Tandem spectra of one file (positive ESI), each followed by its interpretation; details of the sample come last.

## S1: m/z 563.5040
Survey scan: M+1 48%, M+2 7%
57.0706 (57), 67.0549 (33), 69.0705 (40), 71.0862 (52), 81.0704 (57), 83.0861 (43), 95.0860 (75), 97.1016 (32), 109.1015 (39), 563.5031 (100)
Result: The ion is C36H67O4+. Observed at 14.2 min.
Peak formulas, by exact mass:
- 57.0706 = C4H9+
- 67.0549 = C5H7+
- 69.0705 = C5H9+
- 71.0862 = C5H11+
- 81.0704 = C6H9+
- 83.0861 = C6H11+
- 95.0860 = C7H11+
- 97.1016 = C7H13+
- 109.1015 = C8H13+
- 563.5031 = C36H67O4+ precursor

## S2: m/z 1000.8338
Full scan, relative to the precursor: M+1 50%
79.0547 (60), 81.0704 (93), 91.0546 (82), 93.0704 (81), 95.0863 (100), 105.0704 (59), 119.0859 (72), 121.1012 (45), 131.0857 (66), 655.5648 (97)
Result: The ion is C65H110NO6+. Likely class: Glycerolipids. Observed at 14.3 min.
Peak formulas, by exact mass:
- 79.0547 = C6H7+
- 81.0704 = C6H9+
- 91.0546 = C7H7+
- 93.0704 = C7H9+
- 95.0863 = C7H11+
- 105.0704 = C8H9+
- 119.0859 = C9H11+
- 121.1012 = C9H13+
- 131.0857 = C10H11+

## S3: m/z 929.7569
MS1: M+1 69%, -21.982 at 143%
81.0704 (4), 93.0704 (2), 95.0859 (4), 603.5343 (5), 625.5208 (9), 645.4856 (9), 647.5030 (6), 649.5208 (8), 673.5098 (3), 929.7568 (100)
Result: C59H102NaO6+; most likely C59H102O6 as [M+Na]+. No structure assigned. Observed at 14.3 min.
Peak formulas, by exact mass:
- 81.0704 = C6H9+
- 93.0704 = C7H9+
- 95.0859 = C7H11+
- 645.4856 = C41H66NaO4+
- 929.7568 = C59H102NaO6+ precursor

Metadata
Species: Mus musculus
Mass spectrometer: Thermo Q Exactive HF-X Orbitrap
Method: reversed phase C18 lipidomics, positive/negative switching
Strain: C57BL/6J
Extract: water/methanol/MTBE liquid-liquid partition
Genotype: p53 K316P mutant
Material: liver
Sample: chromatography: Reversed phase; Acquity BEH C18 (100 x 2.1mm, 1.7um)
Project: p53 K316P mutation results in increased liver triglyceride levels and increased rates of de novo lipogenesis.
